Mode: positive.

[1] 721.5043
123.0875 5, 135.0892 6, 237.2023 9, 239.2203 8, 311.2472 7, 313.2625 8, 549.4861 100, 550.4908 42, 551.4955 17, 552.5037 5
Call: Likely formula C38H73O10P ([M+H]+, ion C38H74O10P+). Class: Glycerophospholipids. Estimated probability 0.92. Eluted at 6.7 min.

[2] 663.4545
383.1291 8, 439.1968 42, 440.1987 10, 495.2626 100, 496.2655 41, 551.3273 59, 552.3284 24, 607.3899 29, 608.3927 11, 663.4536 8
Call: Putatively Tris(2,4-di-tert-butylphenyl)phosphate (C42H63O4P, [M+H]+): CC(C)(C)c1ccc(OP(=O)(Oc2ccc(C(C)(C)C)cc2C(C)(C)C)Oc2ccc(C(C)(C)C)cc2C(C)(C)C)c(C(C)(C)C)c1. Eluted at 8.3 min.

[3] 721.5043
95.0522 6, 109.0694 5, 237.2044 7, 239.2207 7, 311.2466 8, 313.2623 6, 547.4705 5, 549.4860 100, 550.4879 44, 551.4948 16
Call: Likely formula C38H73O10P ([M+H]+, ion C38H74O10P+). Class: Glycerophospholipids. Estimated probability 0.92. Eluted at 6.3 min.

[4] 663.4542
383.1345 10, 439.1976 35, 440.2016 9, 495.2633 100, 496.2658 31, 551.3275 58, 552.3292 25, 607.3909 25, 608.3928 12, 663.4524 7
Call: Neutral formula C42H63O4P ([M+H]+); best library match Tris(2,4-di-tert-butylphenyl)phosphate, SMILES c1cc(OP(=O)(Oc2ccc(C(C)(C)C)cc2C(C)(C)C)Oc2ccc(C(C)(C)C)cc2C(C)(C)C)c(C(C)(C)C)cc1C(C)(C)C. Class: Organic acids and derivatives > Organic phosphoric acids and derivatives. Eluted at 8.3 min.

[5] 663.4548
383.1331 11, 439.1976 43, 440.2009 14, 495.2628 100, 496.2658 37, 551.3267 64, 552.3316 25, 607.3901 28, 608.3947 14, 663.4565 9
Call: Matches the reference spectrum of Tris(2,4-di-tert-butylphenyl)phosphate. Formula C42H63O4P, ion [M+H]+, structure CC(C)(C)c1ccc(OP(=O)(Oc2ccc(C(C)(C)C)cc2C(C)(C)C)Oc2ccc(C(C)(C)C)cc2C(C)(C)C)c(C(C)(C)C)c1. Eluted at 8.4 min.

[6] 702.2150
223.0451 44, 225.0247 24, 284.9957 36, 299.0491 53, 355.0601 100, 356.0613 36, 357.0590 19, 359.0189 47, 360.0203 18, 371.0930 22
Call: Ion C30H35F3N3O13+; neutral C30H34F3N3O13, RDBE 14; structure open. Eluted at 6.9 min.

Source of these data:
Mass spectrometer: impact HD
Preparation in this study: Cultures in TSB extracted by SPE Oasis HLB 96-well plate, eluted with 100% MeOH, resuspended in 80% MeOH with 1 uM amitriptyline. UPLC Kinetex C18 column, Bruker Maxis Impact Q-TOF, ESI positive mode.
Sample metadata: run type: pooled QC
Dataset: Human Skin Microbiome Isolates
